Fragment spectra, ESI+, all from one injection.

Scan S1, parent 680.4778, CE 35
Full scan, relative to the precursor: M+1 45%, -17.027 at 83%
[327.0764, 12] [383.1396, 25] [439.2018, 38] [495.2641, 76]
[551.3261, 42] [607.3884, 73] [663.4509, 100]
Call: Ion formula C42H67NO4P+; adduct and structure open. Estimated probability 0.91. tR 1.6 min.
Fragment ions: m/z 663.4509 C42H64O4P+ (loss of NH3); m/z 607.3884 C38H56O4P+ (loss of C4H11N); m/z 551.3261 C34H48O4P+; m/z 495.2641 C30H40O4P+; m/z 439.2018 C26H32O4P+; m/z 383.1396 C22H24O4P+; m/z 327.0764 C18H16O4P+

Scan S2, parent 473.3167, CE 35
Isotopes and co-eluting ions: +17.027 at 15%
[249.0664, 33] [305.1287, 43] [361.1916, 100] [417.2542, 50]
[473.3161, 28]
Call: Ion C29H46O3P+, likely [M+H]+ of C29H45O3P; structure open. Likely class: Benzene and substituted derivatives. Estimated probability 0.92. tR 1.7 min.
Possible structures for C29H45O3P [M+H]+ (probability): CC(C)(C)c1ccc(OP(C)(=O)Oc2ccc(C(C)(C)C)cc2C(C)(C)C)c(C(C)(C)C)c1 0.25; bis(2,4-ditert-butylphenyl) methyl phosphite, COP(Oc1ccc(C(C)(C)C)cc1C(C)(C)C)Oc1ccc(C(C)(C)C)cc1C(C)(C)C 0.14; Cc1cc(C(C)(C)C)c(OP(O)Oc2ccc(C(C)(C)C)cc2C(C)(C)C)c(C(C)(C)C)c1 0.11; not listed 0.50
Fragment ions: m/z 473.3161 precursor; m/z 417.2542 C25H38O3P+ (loss of C4H8); m/z 361.1916 C21H30O3P+; m/z 305.1287 C17H22O3P+; m/z 249.0664 C13H14O3P+

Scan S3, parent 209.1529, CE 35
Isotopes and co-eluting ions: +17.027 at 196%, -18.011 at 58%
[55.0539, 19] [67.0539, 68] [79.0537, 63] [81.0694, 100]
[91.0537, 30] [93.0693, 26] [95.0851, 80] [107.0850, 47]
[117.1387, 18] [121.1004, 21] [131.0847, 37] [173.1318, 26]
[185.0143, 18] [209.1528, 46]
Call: Ion formula C13H21O2+; adduct and structure open. Estimated probability 1.00. tR 1.7 min.
Fragment ions: m/z 209.1528 precursor; m/z 173.1318 C13H17+ (loss of 2 H2O); m/z 131.0847 C10H11+ (loss of C3H10O2); m/z 121.1004 C9H13+ (loss of C4H8O2); m/z 107.0850 C8H11+; m/z 95.0851 C7H11+; m/z 93.0693 C7H9+; m/z 91.0537 C7H7+; m/z 81.0694 C6H9+; m/z 79.0537 C6H7+; m/z 67.0539 C5H7+; m/z 55.0539 C4H7+

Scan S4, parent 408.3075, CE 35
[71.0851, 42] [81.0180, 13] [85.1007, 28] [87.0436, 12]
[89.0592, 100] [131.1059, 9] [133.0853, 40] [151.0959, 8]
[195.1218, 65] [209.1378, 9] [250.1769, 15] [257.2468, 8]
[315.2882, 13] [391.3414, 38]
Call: Level 4: C22H43NO4 | [M+Na]+. tR 1.7 min.
Fragment ions: m/z 315.2882 C19H39O3+ (loss of C3H4NNaO); m/z 257.2468 C16H33O2+; m/z 250.1769 C13H25NNaO2+; m/z 151.0959 C6H15O4+; m/z 131.1059 C7H15O2+; m/z 87.0436 C4H7O2+; m/z 85.1007 C6H13+; m/z 81.0180 CH5O4+; m/z 71.0851 C5H11+

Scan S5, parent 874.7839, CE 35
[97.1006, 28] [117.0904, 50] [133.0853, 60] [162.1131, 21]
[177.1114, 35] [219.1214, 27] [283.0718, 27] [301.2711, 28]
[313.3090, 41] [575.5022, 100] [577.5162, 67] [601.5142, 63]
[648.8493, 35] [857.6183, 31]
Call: triacylglycerol; TG 52:3; C55H100O6; [M+NH4]+. Only the total of carbons and double bonds is known. tR 1.7 min.
Fragment ions: m/z 601.5142 C39H69O4+; m/z 577.5162 C37H69O4+; m/z 575.5022 C37H67O4+; m/z 313.3090 C20H41O2+; m/z 301.2711 C18H37O3+; m/z 219.1214 C10H19O5+; m/z 117.0904 C6H13O2+; m/z 97.1006 C7H13+

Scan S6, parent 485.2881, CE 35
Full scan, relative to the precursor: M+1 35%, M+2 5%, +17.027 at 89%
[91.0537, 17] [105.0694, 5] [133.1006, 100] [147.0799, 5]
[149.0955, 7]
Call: [M+H]+ of C29H40O6; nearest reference C(CC)c1ccc(C2OC(C(O)CO)C3OC(c4ccc(CCC)cc4)OC(CCC)C3O2)cc1, or a close isomer. (Benzene and substituted derivatives). tR 1.7 min.
Fragment ions: m/z 149.0955 C10H13O+; m/z 147.0799 C10H11O+; m/z 133.1006 C10H13+; m/z 105.0694 C8H9+; m/z 91.0537 C7H7+

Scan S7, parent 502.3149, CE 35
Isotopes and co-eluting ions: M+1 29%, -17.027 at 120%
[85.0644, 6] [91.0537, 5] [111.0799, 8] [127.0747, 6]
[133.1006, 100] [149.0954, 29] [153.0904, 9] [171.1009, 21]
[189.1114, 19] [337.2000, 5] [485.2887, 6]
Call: C29H40O6, [M+NH4]+: CCCc1ccc(C2OC(C(O)CO)C3OC(c4ccc(CCC)cc4)OC(CCC)C3O2)cc1 or an isomer (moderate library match). Class: Benzenoids / Benzene and substituted derivatives. tR 1.7 min.
Fragment ions: m/z 485.2887 C29H41O6+ (loss of NH3); m/z 189.1114 C9H17O4+; m/z 171.1009 C9H15O3+; m/z 153.0904 C9H13O2+; m/z 149.0954 C10H13O+; m/z 133.1006 C10H13+; m/z 91.0537 C7H7+; m/z 85.0644 C5H9O+

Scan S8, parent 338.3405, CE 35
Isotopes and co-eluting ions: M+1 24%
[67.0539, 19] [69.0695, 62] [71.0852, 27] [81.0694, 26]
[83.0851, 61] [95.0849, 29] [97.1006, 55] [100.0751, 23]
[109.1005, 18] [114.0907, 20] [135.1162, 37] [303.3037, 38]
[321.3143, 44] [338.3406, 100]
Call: [M+H]+ of C22H43NO. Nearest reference: FA 22:1 amide; the fit is partial. Double-bond position and branching are not determined. Compound class: fatty acid amide. tR 1.7 min.
Fragment ions: m/z 338.3406 precursor; m/z 321.3143 C22H41O+ (loss of NH3); m/z 303.3037 C22H39+ (loss of H2O + NH3); m/z 135.1162 C10H15+; m/z 114.0907 C6H12NO+; m/z 109.1005 C8H13+; m/z 100.0751 C5H10NO+; m/z 97.1006 C7H13+; m/z 95.0849 C7H11+; m/z 83.0851 C6H11+; m/z 81.0694 C6H9+; m/z 71.0852 C5H11+; m/z 69.0695 C5H9+; m/z 67.0539 C5H7+

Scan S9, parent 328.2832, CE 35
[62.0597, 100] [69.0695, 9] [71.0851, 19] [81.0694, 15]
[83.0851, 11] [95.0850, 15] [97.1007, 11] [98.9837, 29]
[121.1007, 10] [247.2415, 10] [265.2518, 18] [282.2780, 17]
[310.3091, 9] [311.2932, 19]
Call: Ion C19H38NO3+, likely [M+H]+ of C19H37NO3; structure open. Likely class: Organonitrogen compounds. Estimated probability 0.95. tR 1.8 min.
Fragment ions: m/z 282.2780 C18H36NO+ (loss of CH2O2); m/z 265.2518 C18H33O+ (loss of CH5NO2); m/z 247.2415 C18H31+ (loss of CH7NO3); m/z 121.1007 C9H13+; m/z 97.1007 C7H13+; m/z 95.0850 C7H11+; m/z 83.0851 C6H11+; m/z 81.0694 C6H9+; m/z 71.0851 C5H11+; m/z 69.0695 C5H9+; m/z 62.0597 C2H8NO+

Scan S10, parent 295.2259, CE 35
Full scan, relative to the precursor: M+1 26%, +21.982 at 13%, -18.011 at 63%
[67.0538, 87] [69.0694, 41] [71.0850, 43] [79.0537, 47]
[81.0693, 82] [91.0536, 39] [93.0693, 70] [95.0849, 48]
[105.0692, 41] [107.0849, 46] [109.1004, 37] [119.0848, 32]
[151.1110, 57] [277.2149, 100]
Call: Ion formula C18H31O3+; adduct and structure open. Estimated probability 1.00. tR 1.8 min.
Fragment ions: m/z 277.2149 C18H29O2+ (loss of H2O); m/z 151.1110 C10H15O+; m/z 119.0848 C9H11+; m/z 109.1004 C8H13+; m/z 107.0849 C8H11+; m/z 105.0692 C8H9+; m/z 95.0849 C7H11+; m/z 93.0693 C7H9+; m/z 91.0536 C7H7+; m/z 81.0693 C6H9+; m/z 79.0537 C6H7+; m/z 71.0850 C5H11+; m/z 69.0694 C5H9+; m/z 67.0538 C5H7+

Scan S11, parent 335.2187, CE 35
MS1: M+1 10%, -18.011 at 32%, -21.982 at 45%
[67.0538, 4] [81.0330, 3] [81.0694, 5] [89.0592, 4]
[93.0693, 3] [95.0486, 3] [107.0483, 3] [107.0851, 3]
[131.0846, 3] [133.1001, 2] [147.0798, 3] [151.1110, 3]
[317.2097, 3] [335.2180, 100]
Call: Ion C18H32NaO4+, likely [M+Na]+ of C18H32O4; structure open. Another ion of the same compound would help confirm this. Estimated probability 0.92. tR 1.8 min.
Fragment ions: m/z 335.2180 precursor; m/z 151.1110 C10H15O+; m/z 147.0798 C10H11O+; m/z 133.1001 C10H13+; m/z 131.0846 C10H11+; m/z 107.0851 C8H11+; m/z 107.0483 C7H7O+; m/z 95.0486 C6H7O+; m/z 93.0693 C7H9+; m/z 81.0694 C6H9+; m/z 81.0330 C5H5O+; m/z 67.0538 C5H7+

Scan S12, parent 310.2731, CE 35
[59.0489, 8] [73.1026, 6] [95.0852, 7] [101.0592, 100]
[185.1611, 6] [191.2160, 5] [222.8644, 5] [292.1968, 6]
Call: Ion formula C19H36NO2+; adduct and structure open. Estimated probability 0.97. tR 1.8 min.
Fragment ions: m/z 101.0592 C5H9O2+; m/z 95.0852 C7H11+; m/z 59.0489 C3H7O+

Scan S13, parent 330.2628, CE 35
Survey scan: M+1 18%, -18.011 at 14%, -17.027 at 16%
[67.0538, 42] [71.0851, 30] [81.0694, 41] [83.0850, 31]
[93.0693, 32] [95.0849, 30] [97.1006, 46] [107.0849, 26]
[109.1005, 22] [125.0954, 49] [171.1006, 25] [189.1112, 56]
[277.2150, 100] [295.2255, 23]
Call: Ion formula C18H36NO4+; adduct and structure open. Likely class: Fatty Acyls. Estimated probability 1.00. tR 1.8 min.
Fragment ions: m/z 295.2255 C18H31O3+ (loss of H2O + NH3); m/z 277.2150 C18H29O2+ (loss of 2 H2O + NH3); m/z 189.1112 C9H17O4+; m/z 171.1006 C9H15O3+; m/z 125.0954 C8H13O+; m/z 109.1005 C8H13+; m/z 107.0849 C8H11+; m/z 97.1006 C7H13+; m/z 95.0849 C7H11+; m/z 93.0693 C7H9+; m/z 83.0850 C6H11+; m/z 81.0694 C6H9+; m/z 71.0851 C5H11+; m/z 67.0538 C5H7+

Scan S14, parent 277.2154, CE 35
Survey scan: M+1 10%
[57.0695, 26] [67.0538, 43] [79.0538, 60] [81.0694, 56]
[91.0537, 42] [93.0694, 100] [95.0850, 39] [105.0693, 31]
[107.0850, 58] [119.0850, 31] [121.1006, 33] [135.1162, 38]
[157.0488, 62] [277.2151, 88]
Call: Ion formula C18H29O2+; adduct and structure open. Estimated probability 1.00. Co-elutes with S10, which gives this ion as a fragment: possibly formed in the source. tR 1.8 min.
Fragment ions: m/z 277.2151 precursor; m/z 135.1162 C10H15+; m/z 121.1006 C9H13+; m/z 119.0850 C9H11+; m/z 107.0850 C8H11+; m/z 105.0693 C8H9+; m/z 95.0850 C7H11+; m/z 93.0694 C7H9+; m/z 91.0537 C7H7+; m/z 81.0694 C6H9+; m/z 79.0538 C6H7+; m/z 67.0538 C5H7+; m/z 57.0695 C4H9+

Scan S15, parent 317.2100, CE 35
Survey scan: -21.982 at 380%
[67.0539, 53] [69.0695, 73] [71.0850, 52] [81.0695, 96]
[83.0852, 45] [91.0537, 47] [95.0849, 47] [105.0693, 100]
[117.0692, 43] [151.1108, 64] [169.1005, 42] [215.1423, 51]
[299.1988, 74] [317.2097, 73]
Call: Ion formula C20H29O3+; adduct and structure open. Estimated probability 1.00. tR 1.9 min.
Fragment ions: m/z 317.2097 precursor; m/z 299.1988 C20H27O2+ (loss of H2O); m/z 215.1423 C15H19O+; m/z 169.1005 C13H13+; m/z 151.1108 C10H15O+; m/z 117.0692 C9H9+; m/z 105.0693 C8H9+; m/z 95.0849 C7H11+; m/z 91.0537 C7H7+; m/z 83.0852 C6H11+; m/z 81.0695 C6H9+; m/z 71.0850 C5H11+; m/z 69.0695 C5H9+; m/z 67.0539 C5H7+

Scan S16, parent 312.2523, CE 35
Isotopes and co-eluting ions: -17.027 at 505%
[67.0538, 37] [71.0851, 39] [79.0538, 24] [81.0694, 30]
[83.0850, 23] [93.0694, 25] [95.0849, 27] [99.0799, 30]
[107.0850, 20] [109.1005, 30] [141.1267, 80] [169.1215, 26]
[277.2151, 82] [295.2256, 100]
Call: Ion formula C18H34NO3+; adduct and structure open. Estimated probability 1.00. tR 1.9 min.
Fragment ions: m/z 295.2256 C18H31O3+ (loss of NH3); m/z 277.2151 C18H29O2+ (loss of H2O + NH3); m/z 169.1215 C10H17O2+; m/z 141.1267 C9H17O+; m/z 109.1005 C8H13+; m/z 107.0850 C8H11+; m/z 99.0799 C6H11O+; m/z 95.0849 C7H11+; m/z 93.0694 C7H9+; m/z 83.0850 C6H11+; m/z 81.0694 C6H9+; m/z 79.0538 C6H7+; m/z 71.0851 C5H11+; m/z 67.0538 C5H7+

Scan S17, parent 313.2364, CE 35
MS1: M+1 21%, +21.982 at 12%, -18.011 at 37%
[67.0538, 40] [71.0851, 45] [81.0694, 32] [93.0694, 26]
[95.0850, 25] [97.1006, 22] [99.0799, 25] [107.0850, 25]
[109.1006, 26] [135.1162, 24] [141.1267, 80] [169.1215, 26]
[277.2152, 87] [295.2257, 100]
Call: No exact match. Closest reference: FA 18:2;O3 ([M+H-H2O]+ 311.2217), shifted by +2.0157 (+H2). 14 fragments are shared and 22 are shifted. Ion formula C18H33O4+. The formula is firmer than the structure. tR 1.9 min.
Fragment ions: m/z 295.2257 C18H31O3+ (loss of H2O); m/z 277.2152 C18H29O2+ (loss of 2 H2O); m/z 135.1162 C10H15+; m/z 109.1006 C8H13+; m/z 107.0850 C8H11+; m/z 99.0799 C6H11O+; m/z 97.1006 C7H13+; m/z 95.0850 C7H11+; m/z 93.0694 C7H9+; m/z 81.0694 C6H9+; m/z 71.0851 C5H11+; m/z 67.0538 C5H7+

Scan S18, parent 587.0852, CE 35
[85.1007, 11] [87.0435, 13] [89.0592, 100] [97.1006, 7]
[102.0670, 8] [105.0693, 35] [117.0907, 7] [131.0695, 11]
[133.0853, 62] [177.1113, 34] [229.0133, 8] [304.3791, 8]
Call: Level 4: C23H22O18 | [M+H]+. tR 2.0 min.
Fragment ions: m/z 133.0853 C6H13O3+; m/z 131.0695 C6H11O3+; m/z 117.0907 C6H13O2+; m/z 105.0693 C8H9+; m/z 97.1006 C7H13+; m/z 89.0592 C4H9O2+; m/z 87.0435 C4H7O2+; m/z 85.1007 C6H13+

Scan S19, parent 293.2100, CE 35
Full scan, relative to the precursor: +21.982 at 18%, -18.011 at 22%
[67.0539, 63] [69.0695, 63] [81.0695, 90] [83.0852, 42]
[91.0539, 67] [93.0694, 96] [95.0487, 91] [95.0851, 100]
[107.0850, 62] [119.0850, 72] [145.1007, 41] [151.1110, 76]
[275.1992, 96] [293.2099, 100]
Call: Ion formula C18H29O3+; adduct and structure open. Estimated probability 1.00. tR 2.0 min.
Fragment ions: m/z 293.2099 precursor; m/z 275.1992 C18H27O2+ (loss of H2O); m/z 151.1110 C10H15O+; m/z 145.1007 C11H13+; m/z 119.0850 C9H11+; m/z 107.0850 C8H11+; m/z 95.0851 C7H11+; m/z 95.0487 C6H7O+; m/z 93.0694 C7H9+; m/z 91.0539 C7H7+; m/z 83.0852 C6H11+; m/z 81.0695 C6H9+; m/z 69.0695 C5H9+; m/z 67.0539 C5H7+

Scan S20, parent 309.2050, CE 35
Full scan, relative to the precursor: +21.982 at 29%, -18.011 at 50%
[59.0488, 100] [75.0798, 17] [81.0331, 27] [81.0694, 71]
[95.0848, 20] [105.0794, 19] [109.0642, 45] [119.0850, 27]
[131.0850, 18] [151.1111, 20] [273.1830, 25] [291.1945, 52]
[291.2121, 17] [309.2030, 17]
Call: Ion formula C18H29O4+; adduct and structure open. Estimated probability 1.00. tR 2.0 min.
Fragment ions: m/z 309.2030 precursor; m/z 291.1945 C18H27O3+ (loss of H2O); m/z 273.1830 C18H25O2+ (loss of 2 H2O); m/z 151.1111 C10H15O+; m/z 131.0850 C10H11+; m/z 119.0850 C9H11+; m/z 109.0642 C7H9O+; m/z 95.0848 C7H11+; m/z 81.0694 C6H9+; m/z 81.0331 C5H5O+; m/z 75.0798 C4H11O+; m/z 59.0488 C3H7O+

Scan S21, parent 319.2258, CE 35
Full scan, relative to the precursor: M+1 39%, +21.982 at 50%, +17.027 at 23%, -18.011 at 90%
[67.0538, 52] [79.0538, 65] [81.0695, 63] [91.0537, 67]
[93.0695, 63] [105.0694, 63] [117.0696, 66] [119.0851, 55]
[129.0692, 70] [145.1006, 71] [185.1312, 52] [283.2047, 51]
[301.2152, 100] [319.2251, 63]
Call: Ion formula C20H31O3+; adduct and structure open. Estimated probability 1.00. tR 2.0 min.
Fragment ions: m/z 319.2251 precursor; m/z 301.2152 C20H29O2+ (loss of H2O); m/z 283.2047 C20H27O+ (loss of 2 H2O); m/z 185.1312 C14H17+; m/z 145.1006 C11H13+; m/z 129.0692 C10H9+; m/z 119.0851 C9H11+; m/z 117.0696 C9H9+; m/z 105.0694 C8H9+; m/z 93.0695 C7H9+; m/z 91.0537 C7H7+; m/z 81.0695 C6H9+; m/z 79.0538 C6H7+; m/z 67.0538 C5H7+

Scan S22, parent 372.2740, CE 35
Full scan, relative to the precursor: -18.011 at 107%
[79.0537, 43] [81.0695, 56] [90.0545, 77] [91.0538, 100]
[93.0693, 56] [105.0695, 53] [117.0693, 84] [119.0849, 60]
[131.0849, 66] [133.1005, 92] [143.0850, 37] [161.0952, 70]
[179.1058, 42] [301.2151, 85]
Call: Ion formula C20H38NO5+; adduct and structure open. Estimated probability 1.00. tR 2.0 min.
Fragment ions: m/z 301.2151 C20H29O2+ (loss of H9NO3); m/z 179.1058 C11H15O2+; m/z 161.0952 C11H13O+; m/z 143.0850 C11H11+; m/z 133.1005 C10H13+; m/z 131.0849 C10H11+; m/z 119.0849 C9H11+; m/z 117.0693 C9H9+; m/z 105.0695 C8H9+; m/z 93.0693 C7H9+; m/z 91.0538 C7H7+; m/z 81.0695 C6H9+; m/z 79.0537 C6H7+

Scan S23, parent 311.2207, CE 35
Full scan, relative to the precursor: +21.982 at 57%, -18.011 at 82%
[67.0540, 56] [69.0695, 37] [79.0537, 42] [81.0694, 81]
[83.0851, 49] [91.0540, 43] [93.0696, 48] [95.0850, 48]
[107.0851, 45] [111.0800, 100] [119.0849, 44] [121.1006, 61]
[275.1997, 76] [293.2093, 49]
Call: Ion formula C18H31O4+; adduct and structure open. Estimated probability 1.00. tR 2.1 min.
Fragment ions: m/z 293.2093 C18H29O3+ (loss of H2O); m/z 275.1997 C18H27O2+ (loss of 2 H2O); m/z 121.1006 C9H13+; m/z 119.0849 C9H11+; m/z 111.0800 C7H11O+; m/z 107.0851 C8H11+; m/z 95.0850 C7H11+; m/z 93.0696 C7H9+; m/z 91.0540 C7H7+; m/z 83.0851 C6H11+; m/z 81.0694 C6H9+; m/z 79.0537 C6H7+; m/z 69.0695 C5H9+; m/z 67.0540 C5H7+

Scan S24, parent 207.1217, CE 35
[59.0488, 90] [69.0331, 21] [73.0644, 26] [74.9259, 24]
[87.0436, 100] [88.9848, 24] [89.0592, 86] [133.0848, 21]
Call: Ion C9H19O5+, likely [M+H]+ of C9H18O5; structure open. Estimated probability 0.90. tR 2.1 min.
Possible structures for C9H18O5 [M+H]+ (probability): methyl 3-[2-(2-methoxyethoxy)ethoxy]propanoate, COCCOCCOCCC(=O)OC 0.06; 2-[2-[2-(2-methoxyethoxy)ethoxy]ethoxy]acetaldehyde, COCCOCCOCCOCC=O 0.04; not listed 0.90
Fragment ions: m/z 133.0848 C6H13O3+ (loss of C3H6O2); m/z 89.0592 C4H9O2+; m/z 87.0436 C4H7O2+; m/z 73.0644 C4H9O+; m/z 69.0331 C4H5O+; m/z 59.0488 C3H7O+

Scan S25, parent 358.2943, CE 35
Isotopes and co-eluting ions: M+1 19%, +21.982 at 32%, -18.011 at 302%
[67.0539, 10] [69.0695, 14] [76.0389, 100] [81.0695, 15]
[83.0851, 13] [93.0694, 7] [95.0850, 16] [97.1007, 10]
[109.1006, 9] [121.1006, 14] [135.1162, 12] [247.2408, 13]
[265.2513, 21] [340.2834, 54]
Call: Ion formula C20H40NO4+; adduct and structure open. Estimated probability 1.00. tR 2.1 min.
Fragment ions: m/z 340.2834 C20H38NO3+ (loss of H2O); m/z 265.2513 C18H33O+ (loss of C2H7NO3); m/z 247.2408 C18H31+; m/z 135.1162 C10H15+; m/z 121.1006 C9H13+; m/z 109.1006 C8H13+; m/z 97.1007 C7H13+; m/z 95.0850 C7H11+; m/z 93.0694 C7H9+; m/z 83.0851 C6H11+; m/z 81.0695 C6H9+; m/z 76.0389 C2H6NO2+; m/z 69.0695 C5H9+; m/z 67.0539 C5H7+

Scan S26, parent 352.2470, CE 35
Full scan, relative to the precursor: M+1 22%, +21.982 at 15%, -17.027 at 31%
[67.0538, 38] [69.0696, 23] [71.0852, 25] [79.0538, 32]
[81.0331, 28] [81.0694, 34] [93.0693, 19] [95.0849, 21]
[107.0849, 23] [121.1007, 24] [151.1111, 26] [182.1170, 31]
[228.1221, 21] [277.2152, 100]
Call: Ion formula C20H34NO4+; adduct and structure open. Estimated probability 0.99. tR 2.1 min.
Fragment ions: m/z 277.2152 C18H29O2+ (loss of C2H5NO2); m/z 228.1221 C11H18NO4+; m/z 182.1170 C10H16NO2+; m/z 151.1111 C10H15O+; m/z 121.1007 C9H13+; m/z 107.0849 C8H11+; m/z 95.0849 C7H11+; m/z 93.0693 C7H9+; m/z 81.0694 C6H9+; m/z 81.0331 C5H5O+; m/z 79.0538 C6H7+; m/z 71.0852 C5H11+; m/z 69.0696 C5H9+; m/z 67.0538 C5H7+

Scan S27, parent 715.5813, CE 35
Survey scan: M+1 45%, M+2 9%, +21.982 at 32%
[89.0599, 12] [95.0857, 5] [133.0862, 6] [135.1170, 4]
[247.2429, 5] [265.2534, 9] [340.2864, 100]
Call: Ion formula C40H79N2O8+; adduct and structure open. Likely class: Carboxylic acids and derivatives. Another ion of the same compound would help confirm this. Estimated probability 0.96. tR 2.1 min.
Fragment ions: m/z 340.2864 C23H36N2+•; m/z 135.1170 C10H15+; m/z 95.0857 C7H11+

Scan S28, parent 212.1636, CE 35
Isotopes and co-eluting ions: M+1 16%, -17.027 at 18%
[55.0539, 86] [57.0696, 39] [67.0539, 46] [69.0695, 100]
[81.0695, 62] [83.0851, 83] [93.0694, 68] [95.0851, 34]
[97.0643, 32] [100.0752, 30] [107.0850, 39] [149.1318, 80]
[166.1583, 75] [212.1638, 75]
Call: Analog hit: Dodecanedioic acid | O=C(O)CCCCCCCCCCC(=O)O | [M+H-H2O]+ | delta -0.9840 | +HN -O. (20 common, 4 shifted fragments) That gives C12H22NO2+. Likely change: O replaced by NH (such as acid to amide). The scaffold is a hypothesis. tR 2.1 min.
Fragment ions: m/z 212.1638 precursor; m/z 166.1583 C11H20N+ (loss of CH2O2); m/z 149.1318 C11H17+ (loss of CH5NO2); m/z 107.0850 C8H11+; m/z 97.0643 C6H9O+; m/z 95.0851 C7H11+; m/z 93.0694 C7H9+; m/z 83.0851 C6H11+; m/z 81.0695 C6H9+; m/z 69.0695 C5H9+; m/z 67.0539 C5H7+; m/z 57.0696 C4H9+; m/z 55.0539 C4H7+

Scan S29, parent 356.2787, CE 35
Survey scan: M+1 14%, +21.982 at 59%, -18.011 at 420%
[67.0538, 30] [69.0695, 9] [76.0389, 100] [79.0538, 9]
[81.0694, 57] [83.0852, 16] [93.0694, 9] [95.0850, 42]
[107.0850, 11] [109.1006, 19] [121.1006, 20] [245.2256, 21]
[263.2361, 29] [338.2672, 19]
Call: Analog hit: 3-hydroxytetradecanoyl glycine | CCCCCCCCCCCC(O)CC(=O)NCC(=O)O | [M+H]+ | delta +54.0470 | +C4H6. 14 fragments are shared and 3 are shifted. Likely C20H37NO4, observed as [M+H]+. The scaffold is a hypothesis. tR 2.1 min.
Fragment ions: m/z 338.2672 C20H36NO3+ (loss of H2O); m/z 263.2361 C18H31O+ (loss of C2H7NO3); m/z 245.2256 C18H29+; m/z 121.1006 C9H13+; m/z 109.1006 C8H13+; m/z 107.0850 C8H11+; m/z 95.0850 C7H11+; m/z 93.0694 C7H9+; m/z 83.0852 C6H11+; m/z 81.0694 C6H9+; m/z 79.0538 C6H7+; m/z 76.0389 C2H6NO2+; m/z 69.0695 C5H9+; m/z 67.0538 C5H7+

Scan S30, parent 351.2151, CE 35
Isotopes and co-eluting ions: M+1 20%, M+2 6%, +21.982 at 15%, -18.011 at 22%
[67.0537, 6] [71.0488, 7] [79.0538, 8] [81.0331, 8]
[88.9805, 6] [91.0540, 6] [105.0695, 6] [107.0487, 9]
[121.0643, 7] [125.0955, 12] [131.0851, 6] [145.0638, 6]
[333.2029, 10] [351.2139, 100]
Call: Ion C20H31O5+, likely [M+H]+ of C20H30O5; structure open. Likely class: Fatty Acyls. Estimated probability 0.91. tR 2.1 min.
Fragment ions: m/z 351.2139 precursor; m/z 145.0638 C10H9O+; m/z 131.0851 C10H11+; m/z 125.0955 C8H13O+; m/z 121.0643 C8H9O+; m/z 107.0487 C7H7O+; m/z 105.0695 C8H9+; m/z 91.0540 C7H7+; m/z 81.0331 C5H5O+; m/z 79.0538 C6H7+; m/z 71.0488 C4H7O+; m/z 67.0537 C5H7+

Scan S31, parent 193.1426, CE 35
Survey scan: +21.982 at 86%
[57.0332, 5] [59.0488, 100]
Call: Ion C9H21O4+, likely [M+H]+ of C9H20O4; structure open. Likely class: Organooxygen compounds. Estimated probability 0.98. tR 2.1 min.
Possible structures for C9H20O4 [M+H]+ (probability): 2-[2-(2-hydroxypropoxy)propoxy]propan-1-ol, CC(O)COC(C)COC(C)CO 0.21; 3-[3-(3-hydroxypropoxy)propoxy]propan-1-ol, OCCCOCCCOCCCO 0.13; 1-[2-(2-hydroxypropoxy)propoxy]propan-2-ol, CC(O)COCC(C)OCC(C)O 0.05; not listed 0.61
Fragment ions: m/z 59.0488 C3H7O+; m/z 57.0332 C3H5O+

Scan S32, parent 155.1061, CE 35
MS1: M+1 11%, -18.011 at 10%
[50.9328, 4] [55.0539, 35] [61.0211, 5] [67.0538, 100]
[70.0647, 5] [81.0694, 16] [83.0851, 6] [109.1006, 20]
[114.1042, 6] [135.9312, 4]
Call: Ion formula C9H15O2+; adduct and structure open. Estimated probability 1.00. tR 2.1 min.
Fragment ions: m/z 109.1006 C8H13+ (loss of CH2O2); m/z 83.0851 C6H11+ (loss of C3H4O2); m/z 81.0694 C6H9+ (loss of C3H6O2); m/z 67.0538 C5H7+ (loss of C4H8O2); m/z 55.0539 C4H7+

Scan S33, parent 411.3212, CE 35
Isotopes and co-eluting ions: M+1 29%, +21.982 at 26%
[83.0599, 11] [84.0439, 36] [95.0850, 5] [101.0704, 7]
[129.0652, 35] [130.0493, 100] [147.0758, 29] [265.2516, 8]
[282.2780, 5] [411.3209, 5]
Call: Ion C23H43N2O4+, likely [M+H]+ of C23H42N2O4; structure open. Likely class: Carboxylic acids and derivatives. Estimated probability 0.99. tR 2.1 min.
Fragment ions: m/z 411.3209 precursor; m/z 282.2780 C18H36NO+; m/z 265.2516 C18H33O+; m/z 147.0758 C5H11N2O3+; m/z 130.0493 C5H8NO3+; m/z 129.0652 C5H9N2O2+; m/z 101.0704 C4H9N2O+; m/z 95.0850 C7H11+; m/z 84.0439 C4H6NO+; m/z 83.0599 C4H7N2+

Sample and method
Organism: Homo sapiens
Mass spectrometer: Obitrap ID-X Tribrid
Study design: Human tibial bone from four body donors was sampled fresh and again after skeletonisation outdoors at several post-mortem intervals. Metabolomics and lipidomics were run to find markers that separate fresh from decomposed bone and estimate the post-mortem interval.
Method: HILIC, positive ESI, metabolomics
Clinical group: deceased body donor
Material: tibial bone
Time: 2-10 days (fresh, pre-placement)
Decomposition stage: Fresh
Dataset: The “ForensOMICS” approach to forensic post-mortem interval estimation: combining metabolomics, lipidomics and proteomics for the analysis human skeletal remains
